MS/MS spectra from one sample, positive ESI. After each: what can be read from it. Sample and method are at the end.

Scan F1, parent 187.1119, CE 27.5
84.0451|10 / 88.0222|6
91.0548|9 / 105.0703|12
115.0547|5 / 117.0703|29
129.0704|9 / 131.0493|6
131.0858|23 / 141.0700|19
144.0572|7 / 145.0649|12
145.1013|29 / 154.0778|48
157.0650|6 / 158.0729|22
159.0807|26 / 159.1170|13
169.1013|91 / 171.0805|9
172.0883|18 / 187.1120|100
Ion formula C13H15O+; adduct and structure open.
Assigned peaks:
187.1120 C13H15O+ precursor
172.0883 C12H12O+•
171.0805 C12H11O+ (CH4 lost)
169.1013 C13H13+ (H2O lost)
159.1170 C12H15+ (CO lost)
159.0807 C11H11O+ (C2H4 lost)
158.0729 C11H10O+•
157.0650 C11H9O+ (C2H6 lost)
154.0778 C12H10+•
145.1013 C11H13+ (C2H2O lost)
145.0649 C10H9O+ (C3H6 lost)
141.0700 C11H9+ (C2H6O lost)
131.0858 C10H11+ (C3H4O lost)
131.0493 C9H7O+ (C4H8 lost)
129.0704 C10H9+ (C3H6O lost)
117.0703 C9H9+ (C4H6O lost)
115.0547 C9H7+ (C4H8O lost)
105.0703 C8H9+ (C5H6O lost)
91.0548 C7H7+ (C6H8O lost)

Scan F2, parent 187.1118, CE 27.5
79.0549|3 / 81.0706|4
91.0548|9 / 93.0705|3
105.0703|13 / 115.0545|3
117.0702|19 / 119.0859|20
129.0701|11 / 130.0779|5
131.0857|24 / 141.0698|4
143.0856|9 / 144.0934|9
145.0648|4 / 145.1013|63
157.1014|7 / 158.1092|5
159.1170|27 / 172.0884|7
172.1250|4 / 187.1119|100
Ion formula C13H15O+; adduct and structure open.
Assigned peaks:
187.1119 C13H15O+ precursor
172.0884 C12H12O+•
159.1170 C12H15+ (CO lost)
157.1014 C12H13+ (CH2O lost)
145.1013 C11H13+ (C2H2O lost)
145.0648 C10H9O+ (C3H6 lost)
144.0934 C11H12+•
143.0856 C11H11+ (C2H4O lost)
141.0698 C11H9+ (C2H6O lost)
131.0857 C10H11+ (C3H4O lost)
129.0701 C10H9+ (C3H6O lost)
119.0859 C9H11+ (C4H4O lost)
117.0702 C9H9+ (C4H6O lost)
115.0545 C9H7+ (C4H8O lost)
105.0703 C8H9+ (C5H6O lost)
93.0705 C7H9+ (C6H6O lost)
91.0548 C7H7+ (C6H8O lost)
81.0706 C6H9+
79.0549 C6H7+

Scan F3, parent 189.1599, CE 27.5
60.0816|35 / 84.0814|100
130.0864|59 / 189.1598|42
Ion formula C9H21N2O2+; adduct and structure open. Class: Carboxylic acids and derivatives.
Assigned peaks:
189.1598 C9H21N2O2+ precursor
130.0864 C6H12NO2+ (C3H9N lost)
84.0814 C5H10N+
60.0816 C3H10N+

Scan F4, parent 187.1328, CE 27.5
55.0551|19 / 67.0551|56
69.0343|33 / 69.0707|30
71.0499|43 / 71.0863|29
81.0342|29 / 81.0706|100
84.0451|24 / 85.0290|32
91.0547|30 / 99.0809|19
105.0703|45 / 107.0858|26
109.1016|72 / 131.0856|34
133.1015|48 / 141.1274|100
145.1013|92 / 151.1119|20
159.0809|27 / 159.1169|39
Likely formula C10H18O3 ([M+H]+, ion C10H19O3+).
Assigned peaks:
151.1119 C10H15O+ (2 H2O lost)
141.1274 C9H17O+ (CH2O2 lost)
133.1015 C10H13+ (3 H2O lost)
109.1016 C8H13+ (C2H6O3 lost)
107.0858 C8H11+ (C2H8O3 lost)
105.0703 C8H9+ (C2H10O3 lost)
99.0809 C6H11O+ (C4H8O2 lost)
91.0547 C7H7+ (C3H12O3 lost)
85.0290 C4H5O2+
81.0706 C6H9+
81.0342 C5H5O+
71.0863 C5H11+
71.0499 C4H7O+
69.0707 C5H9+
69.0343 C4H5O+
67.0551 C5H7+
55.0551 C4H7+

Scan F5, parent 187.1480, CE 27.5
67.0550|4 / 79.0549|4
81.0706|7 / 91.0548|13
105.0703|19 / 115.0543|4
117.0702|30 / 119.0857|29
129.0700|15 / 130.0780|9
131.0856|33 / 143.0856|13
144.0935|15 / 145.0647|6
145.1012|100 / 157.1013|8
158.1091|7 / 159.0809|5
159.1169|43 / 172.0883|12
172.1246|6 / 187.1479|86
Ion formula C14H19+; adduct and structure open.
Assigned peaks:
187.1479 C14H19+ precursor
159.1169 C12H15+ (C2H4 lost)
157.1013 C12H13+ (C2H6 lost)
145.1012 C11H13+ (C3H6 lost)
144.0935 C11H12+•
143.0856 C11H11+ (C3H8 lost)
131.0856 C10H11+ (C4H8 lost)
129.0700 C10H9+ (C4H10 lost)
119.0857 C9H11+ (C5H8 lost)
117.0702 C9H9+ (C5H10 lost)
115.0543 C9H7+ (C5H12 lost)
105.0703 C8H9+ (C6H10 lost)
91.0548 C7H7+ (C7H12 lost)
81.0706 C6H9+
79.0549 C6H7+

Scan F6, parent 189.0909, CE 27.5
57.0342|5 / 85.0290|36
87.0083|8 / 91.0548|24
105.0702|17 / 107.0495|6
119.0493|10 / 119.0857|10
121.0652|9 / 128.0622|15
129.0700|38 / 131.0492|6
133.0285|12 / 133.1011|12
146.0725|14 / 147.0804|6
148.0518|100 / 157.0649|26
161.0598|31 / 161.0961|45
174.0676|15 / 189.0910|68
Ion formula C12H13O2+; adduct and structure open.
Assigned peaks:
189.0910 C12H13O2+ precursor
174.0676 C11H10O2+•
161.0961 C11H13O+ (CO lost)
161.0598 C10H9O2+ (C2H4 lost)
157.0649 C11H9O+ (CH4O lost)
148.0518 C9H8O2+•
147.0804 C10H11O+ (C2H2O lost)
146.0725 C10H10O+•
133.1011 C10H13+ (C2O2 lost)
133.0285 C8H5O2+ (C4H8 lost)
131.0492 C9H7O+ (C3H6O lost)
129.0700 C10H9+ (C2H4O2 lost)
128.0622 C10H8+•
121.0652 C8H9O+ (C4H4O lost)
119.0857 C9H11+ (C3H2O2 lost)
119.0493 C8H7O+ (C4H6O lost)
107.0495 C7H7O+ (C5H6O lost)
105.0702 C8H9+ (C4H4O2 lost)
91.0548 C7H7+ (C5H6O2 lost)
85.0290 C4H5O2+
57.0342 C3H5O+

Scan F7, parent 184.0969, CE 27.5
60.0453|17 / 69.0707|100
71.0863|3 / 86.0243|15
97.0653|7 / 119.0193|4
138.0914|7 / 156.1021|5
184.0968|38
Ion formula C9H14NO3+; adduct and structure open.
Assigned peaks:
184.0968 C9H14NO3+ precursor
156.1021 C8H14NO2+ (CO lost)
138.0914 C8H12NO+ (CH2O2 lost)
97.0653 C6H9O+ (C3H5NO2 lost)
86.0243 C3H4NO2+ (C6H10O lost)
69.0707 C5H9+
60.0453 C2H6NO+

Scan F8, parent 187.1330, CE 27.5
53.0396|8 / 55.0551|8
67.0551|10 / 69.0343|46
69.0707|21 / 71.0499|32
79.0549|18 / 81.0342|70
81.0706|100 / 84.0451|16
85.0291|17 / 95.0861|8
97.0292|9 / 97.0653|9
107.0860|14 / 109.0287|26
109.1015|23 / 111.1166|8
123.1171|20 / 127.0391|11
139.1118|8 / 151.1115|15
Likely formula C10H18O3 ([M+H]+, ion C10H19O3+).
Assigned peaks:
151.1115 C10H15O+ (2 H2O lost)
139.1118 C9H15O+ (CH4O2 lost)
123.1171 C9H15+ (CH2O2 + H2O lost)
111.1166 C8H15+ (C2H4O3 lost)
109.1015 C8H13+ (C2H6O3 lost)
107.0860 C8H11+ (C2H8O3 lost)
97.0653 C6H9O+ (C4H10O2 lost)
97.0292 C5H5O2+ (C5H14O lost)
95.0861 C7H11+ (C3H8O3 lost)
85.0291 C4H5O2+
81.0706 C6H9+
81.0342 C5H5O+
79.0549 C6H7+
71.0499 C4H7O+
69.0707 C5H9+
69.0343 C4H5O+
67.0551 C5H7+
55.0551 C4H7+
53.0396 C4H5+

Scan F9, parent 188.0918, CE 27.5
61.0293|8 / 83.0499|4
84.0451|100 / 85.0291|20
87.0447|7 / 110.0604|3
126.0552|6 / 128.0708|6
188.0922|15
Ion formula C8H14NO4+; adduct and structure open. Class: Organooxygen compounds.
Assigned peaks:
188.0922 C8H14NO4+ precursor
128.0708 C6H10NO2+ (C2H4O2 lost)
126.0552 C6H8NO2+ (C2H6O2 lost)
87.0447 C4H7O2+
85.0291 C4H5O2+
84.0451 C4H6NO+
83.0499 C5H7O+
61.0293 C2H5O2+

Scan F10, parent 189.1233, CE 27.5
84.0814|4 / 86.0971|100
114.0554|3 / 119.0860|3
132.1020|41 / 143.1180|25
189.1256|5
Likely formula C8H16N2O3 ([M+H]+, ion C8H17N2O3+). Class: Carboxylic acids and derivatives.
Assigned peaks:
189.1256 C8H17N2O3+ precursor
143.1180 C7H15N2O+ (CH2O2 lost)
132.1020 C6H14NO2+ (C2H3NO lost)
86.0971 C5H12N+
Structure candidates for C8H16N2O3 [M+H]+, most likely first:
Gly-Ile, CCC(C)C(NC(=O)CN)C(=O)O: 0.15
Gly-Leu, CC(C)CC(NC(=O)CN)C(=O)O: 0.12
other: 0.73

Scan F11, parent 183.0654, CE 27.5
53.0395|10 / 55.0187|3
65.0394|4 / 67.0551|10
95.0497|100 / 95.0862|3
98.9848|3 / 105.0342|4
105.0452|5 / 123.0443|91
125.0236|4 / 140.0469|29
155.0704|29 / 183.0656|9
Putatively Syringaldehyde (C9H10O4, [M+H]+): COc1cc(C=O)cc(OC)c1O. (Benzenoids / Phenols).
Assigned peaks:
183.0656 C9H11O4+ precursor
155.0704 C8H11O3+ (CO lost)
140.0469 C7H8O3+•
125.0236 C6H5O3+ (C3H6O lost)
123.0443 C7H7O2+ (C2H4O2 lost)
95.0497 C6H7O+ (C3H4O3 lost)
67.0551 C5H7+
65.0394 C5H5+
55.0187 C3H3O+
53.0395 C4H5+

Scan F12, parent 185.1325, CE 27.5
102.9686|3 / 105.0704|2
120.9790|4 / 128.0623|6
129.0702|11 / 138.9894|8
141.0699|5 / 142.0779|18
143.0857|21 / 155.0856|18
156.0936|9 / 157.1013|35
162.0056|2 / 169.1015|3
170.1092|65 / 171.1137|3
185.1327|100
Ion formula C14H17+; adduct and structure open.
Assigned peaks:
185.1327 C14H17+ precursor
170.1092 C13H14+•
169.1015 C13H13+ (CH4 lost)
157.1013 C12H13+ (C2H4 lost)
156.0936 C12H12+•
155.0856 C12H11+ (C2H6 lost)
143.0857 C11H11+ (C3H6 lost)
142.0779 C11H10+•
141.0699 C11H9+ (C3H8 lost)
129.0702 C10H9+ (C4H8 lost)
Structure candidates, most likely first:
Chamazulene, CCc1ccc(C)c2ccc(C)c-2c1 as [M+H]+: 0.30
CC1=CC2=C(C)C3(CC3)C(C)C(O)C2=C1 as [M+H-H2O]+: 0.04
other: 0.66

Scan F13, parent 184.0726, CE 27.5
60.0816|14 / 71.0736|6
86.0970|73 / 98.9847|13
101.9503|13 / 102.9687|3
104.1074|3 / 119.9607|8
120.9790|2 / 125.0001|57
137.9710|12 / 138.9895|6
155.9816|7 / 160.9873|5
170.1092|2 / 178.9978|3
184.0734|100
Best structure, with high confidence: Phosphocholine, C[N+](C)(C)CCOP(=O)([O-])O (C5H15NO4P, [M]+).
Assigned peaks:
184.0734 C5H15NO4P+ precursor
125.0001 C2H6O4P+ (C3H9N lost)
104.1074 C5H14NO+ choline
98.9847 H4O4P+ (C5H11N lost)
86.0970 C5H12N+ (H3PO4 lost)
60.0816 C3H10N+ protonated trimethylamine
Structure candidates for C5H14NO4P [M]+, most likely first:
Phosphocholine, C[N+](C)(C)CCOP(=O)([O-])O: 0.95
other: 0.05

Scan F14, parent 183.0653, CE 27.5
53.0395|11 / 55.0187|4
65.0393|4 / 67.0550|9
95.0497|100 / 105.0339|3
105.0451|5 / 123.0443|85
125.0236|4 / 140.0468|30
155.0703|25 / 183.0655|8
Syringaldehyde, C9H10O4, [M+H]+, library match (level 2). SMILES COc1cc(C=O)cc(OC)c1O. Class: Benzenoids / Phenols.
Assigned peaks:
183.0655 C9H11O4+ precursor
155.0703 C8H11O3+ (CO lost)
140.0468 C7H8O3+•
125.0236 C6H5O3+ (C3H6O lost)
123.0443 C7H7O2+ (C2H4O2 lost)
95.0497 C6H7O+ (C3H4O3 lost)
67.0550 C5H7+
65.0393 C5H5+
55.0187 C3H3O+
53.0395 C4H5+

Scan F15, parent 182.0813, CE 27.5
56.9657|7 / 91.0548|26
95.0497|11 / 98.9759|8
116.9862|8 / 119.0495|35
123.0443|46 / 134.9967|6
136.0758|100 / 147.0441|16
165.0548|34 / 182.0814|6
Putatively Tyrosine (C9H11NO3, [M+H]+): NC(Cc1ccc(O)cc1)C(=O)O. Belongs to Organic acids and derivatives > Carboxylic acids and derivatives.
Assigned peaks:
182.0814 C9H12NO3+ precursor
165.0548 C9H9O3+ (NH3 lost)
147.0441 C9H7O2+ (H2O + NH3 lost)
136.0758 C8H10NO+ (CH2O2 lost)
123.0443 C7H7O2+ (C2H5NO lost)
119.0495 C8H7O+ (CH5NO2 lost)
95.0497 C6H7O+ (C3H5NO2 lost)
91.0548 C7H7+ (C2H5NO3 lost)

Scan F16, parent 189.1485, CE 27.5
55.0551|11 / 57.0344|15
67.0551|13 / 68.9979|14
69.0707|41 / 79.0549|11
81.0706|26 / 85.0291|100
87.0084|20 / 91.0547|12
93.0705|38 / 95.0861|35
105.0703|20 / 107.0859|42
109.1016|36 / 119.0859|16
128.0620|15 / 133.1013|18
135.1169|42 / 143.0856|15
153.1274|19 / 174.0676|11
Likely formula C10H20O3 ([M+H]+, ion C10H21O3+).
Assigned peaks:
153.1274 C10H17O+ (2 H2O lost)
135.1169 C10H15+ (3 H2O lost)
119.0859 C9H11+ (CH10O3 lost)
109.1016 C8H13+ (C2H8O3 lost)
107.0859 C8H11+ (C2H10O3 lost)
105.0703 C8H9+ (C2H12O3 lost)
95.0861 C7H11+ (C3H10O3 lost)
93.0705 C7H9+ (C3H12O3 lost)
91.0547 C7H7+ (C3H14O3 lost)
85.0291 C4H5O2+
81.0706 C6H9+
79.0549 C6H7+
69.0707 C5H9+
67.0551 C5H7+
57.0344 C3H5O+
55.0551 C4H7+

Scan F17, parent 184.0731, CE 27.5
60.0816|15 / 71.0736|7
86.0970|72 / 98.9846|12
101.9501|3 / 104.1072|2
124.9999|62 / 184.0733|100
[M]+ of Phosphocholine (C5H15NO4P); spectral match. OP(=O)(O)OCC[N+](C)(C)C. Compound class: Organonitrogen compounds.
Assigned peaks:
184.0733 C5H15NO4P+ precursor
124.9999 C2H6O4P+ (C3H9N lost)
104.1072 C5H14NO+ choline
98.9846 H4O4P+ (C5H11N lost)
86.0970 C5H12N+ (H3PO4 lost)
60.0816 C3H10N+ protonated trimethylamine

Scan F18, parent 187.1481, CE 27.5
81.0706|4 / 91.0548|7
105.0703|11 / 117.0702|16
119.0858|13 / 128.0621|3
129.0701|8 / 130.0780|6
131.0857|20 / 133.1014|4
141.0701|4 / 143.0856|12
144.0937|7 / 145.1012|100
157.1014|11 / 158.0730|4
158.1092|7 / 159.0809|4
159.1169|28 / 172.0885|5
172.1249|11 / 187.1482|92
Ion formula C14H19+; adduct and structure open.
Assigned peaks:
187.1482 C14H19+ precursor
172.1249 C13H16+•
159.1169 C12H15+ (C2H4 lost)
157.1014 C12H13+ (C2H6 lost)
145.1012 C11H13+ (C3H6 lost)
143.0856 C11H11+ (C3H8 lost)
131.0857 C10H11+ (C4H8 lost)
129.0701 C10H9+ (C4H10 lost)
119.0858 C9H11+ (C5H8 lost)
117.0702 C9H9+ (C5H10 lost)
105.0703 C8H9+ (C6H10 lost)
91.0548 C7H7+ (C7H12 lost)

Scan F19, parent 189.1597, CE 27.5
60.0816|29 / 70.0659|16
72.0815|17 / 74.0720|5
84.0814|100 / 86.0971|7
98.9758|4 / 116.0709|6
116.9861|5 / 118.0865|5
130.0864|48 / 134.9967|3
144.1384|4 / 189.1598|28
Ion formula C9H21N2O2+; adduct and structure open. Class: Carboxylic acids and derivatives.
Assigned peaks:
189.1598 C9H21N2O2+ precursor
130.0864 C6H12NO2+ (C3H9N lost)
118.0865 C5H12NO2+ (C4H9N lost)
116.0709 C5H10NO2+ (C4H11N lost)
86.0971 C5H12N+
84.0814 C5H10N+
72.0815 C4H10N+
70.0659 C4H8N+
60.0816 C3H10N+

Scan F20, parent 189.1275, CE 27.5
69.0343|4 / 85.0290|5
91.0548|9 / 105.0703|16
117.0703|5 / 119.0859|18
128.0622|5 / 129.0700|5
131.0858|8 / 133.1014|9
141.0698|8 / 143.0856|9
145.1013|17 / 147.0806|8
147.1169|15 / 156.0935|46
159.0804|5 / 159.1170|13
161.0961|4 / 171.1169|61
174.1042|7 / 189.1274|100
Ion formula C13H17O+; adduct and structure open.
Assigned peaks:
189.1274 C13H17O+ precursor
174.1042 C12H14O+•
171.1169 C13H15+ (H2O lost)
161.0961 C11H13O+ (C2H4 lost)
159.1170 C12H15+ (CH2O lost)
159.0804 C11H11O+ (C2H6 lost)
156.0935 C12H12+•
147.1169 C11H15+ (C2H2O lost)
147.0806 C10H11O+ (C3H6 lost)
145.1013 C11H13+ (C2H4O lost)
143.0856 C11H11+ (C2H6O lost)
141.0698 C11H9+ (C2H8O lost)
133.1014 C10H13+ (C3H4O lost)
131.0858 C10H11+ (C3H6O lost)
129.0700 C10H9+ (C3H8O lost)
119.0859 C9H11+ (C4H6O lost)
117.0703 C9H9+ (C4H8O lost)
105.0703 C8H9+ (C5H8O lost)
91.0548 C7H7+ (C6H10O lost)
69.0343 C4H5O+

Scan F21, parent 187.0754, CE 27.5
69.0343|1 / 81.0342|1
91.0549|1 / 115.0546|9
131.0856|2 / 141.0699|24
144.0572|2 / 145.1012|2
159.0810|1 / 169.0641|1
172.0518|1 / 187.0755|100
Ion formula C12H11O2+; adduct and structure open.
Assigned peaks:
187.0755 C12H11O2+ precursor
159.0810 C11H11O+ (CO lost)
141.0699 C11H9+ (CH2O2 lost)
131.0856 C10H11+ (C2O2 lost)
115.0546 C9H7+ (C3H4O2 lost)
91.0549 C7H7+ (C5H4O2 lost)
81.0342 C5H5O+
69.0343 C4H5O+

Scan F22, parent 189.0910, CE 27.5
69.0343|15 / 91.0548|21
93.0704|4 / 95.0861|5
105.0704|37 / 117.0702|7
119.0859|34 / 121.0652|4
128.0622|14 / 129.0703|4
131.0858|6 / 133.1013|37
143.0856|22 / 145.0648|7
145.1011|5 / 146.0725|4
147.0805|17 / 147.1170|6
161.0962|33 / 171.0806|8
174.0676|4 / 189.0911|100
Ion formula C12H13O2+; adduct and structure open.
Assigned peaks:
189.0911 C12H13O2+ precursor
174.0676 C11H10O2+•
171.0806 C12H11O+ (H2O lost)
161.0962 C11H13O+ (CO lost)
147.0805 C10H11O+ (C2H2O lost)
146.0725 C10H10O+•
145.1011 C11H13+ (CO2 lost)
145.0648 C10H9O+ (C2H4O lost)
143.0856 C11H11+ (CH2O2 lost)
133.1013 C10H13+ (C2O2 lost)
131.0858 C10H11+ (C2H2O2 lost)
129.0703 C10H9+ (C2H4O2 lost)
128.0622 C10H8+•
121.0652 C8H9O+ (C4H4O lost)
119.0859 C9H11+ (C3H2O2 lost)
117.0702 C9H9+ (C3H4O2 lost)
105.0704 C8H9+ (C4H4O2 lost)
93.0704 C7H9+ (C5H4O2 lost)
91.0548 C7H7+ (C5H6O2 lost)
69.0343 C4H5O+

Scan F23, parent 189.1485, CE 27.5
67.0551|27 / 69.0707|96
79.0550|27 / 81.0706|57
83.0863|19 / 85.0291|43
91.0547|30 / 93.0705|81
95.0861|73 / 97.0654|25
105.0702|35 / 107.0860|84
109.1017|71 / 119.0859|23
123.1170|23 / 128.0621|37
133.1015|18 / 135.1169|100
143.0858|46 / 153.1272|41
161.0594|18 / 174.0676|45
Likely formula C10H20O3 ([M+H]+, ion C10H21O3+).
Assigned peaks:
153.1272 C10H17O+ (2 H2O lost)
135.1169 C10H15+ (3 H2O lost)
123.1170 C9H15+ (CH6O3 lost)
119.0859 C9H11+ (CH10O3 lost)
109.1017 C8H13+ (C2H8O3 lost)
107.0860 C8H11+ (C2H10O3 lost)
105.0702 C8H9+ (C2H12O3 lost)
97.0654 C6H9O+ (C4H12O2 lost)
95.0861 C7H11+ (C3H10O3 lost)
93.0705 C7H9+ (C3H12O3 lost)
91.0547 C7H7+ (C3H14O3 lost)
85.0291 C4H5O2+
83.0863 C6H11+
81.0706 C6H9+
79.0550 C6H7+
69.0707 C5H9+
67.0551 C5H7+

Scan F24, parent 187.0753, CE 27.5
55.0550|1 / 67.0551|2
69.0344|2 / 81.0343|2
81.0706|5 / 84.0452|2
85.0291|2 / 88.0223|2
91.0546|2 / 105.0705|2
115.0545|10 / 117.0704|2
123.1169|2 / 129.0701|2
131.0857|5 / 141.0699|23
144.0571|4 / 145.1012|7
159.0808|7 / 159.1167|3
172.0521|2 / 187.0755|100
Ion formula C12H11O2+; adduct and structure open.
Assigned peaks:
187.0755 C12H11O2+ precursor
159.0808 C11H11O+ (CO lost)
144.0571 C10H8O+•
141.0699 C11H9+ (CH2O2 lost)
131.0857 C10H11+ (C2O2 lost)
129.0701 C10H9+ (C2H2O2 lost)
117.0704 C9H9+ (C3H2O2 lost)
115.0545 C9H7+ (C3H4O2 lost)
105.0705 C8H9+ (C4H2O2 lost)
91.0546 C7H7+ (C5H4O2 lost)
85.0291 C4H5O2+
81.0343 C5H5O+
69.0344 C4H5O+
67.0551 C5H7+
55.0550 C4H7+

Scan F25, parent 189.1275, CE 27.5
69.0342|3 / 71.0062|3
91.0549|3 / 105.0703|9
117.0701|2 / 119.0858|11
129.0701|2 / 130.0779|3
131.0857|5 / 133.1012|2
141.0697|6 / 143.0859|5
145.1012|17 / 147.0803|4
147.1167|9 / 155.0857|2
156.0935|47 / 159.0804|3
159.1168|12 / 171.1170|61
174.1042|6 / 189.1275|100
Ion formula C13H17O+; adduct and structure open.
Assigned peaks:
189.1275 C13H17O+ precursor
174.1042 C12H14O+•
171.1170 C13H15+ (H2O lost)
159.1168 C12H15+ (CH2O lost)
159.0804 C11H11O+ (C2H6 lost)
156.0935 C12H12+•
147.1167 C11H15+ (C2H2O lost)
147.0803 C10H11O+ (C3H6 lost)
145.1012 C11H13+ (C2H4O lost)
143.0859 C11H11+ (C2H6O lost)
141.0697 C11H9+ (C2H8O lost)
133.1012 C10H13+ (C3H4O lost)
131.0857 C10H11+ (C3H6O lost)
119.0858 C9H11+ (C4H6O lost)
105.0703 C8H9+ (C5H8O lost)
91.0549 C7H7+ (C6H10O lost)
69.0342 C4H5O+

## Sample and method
Species named by the depositors: Solidago canadensis
Acquired on: Q Exactive
Study: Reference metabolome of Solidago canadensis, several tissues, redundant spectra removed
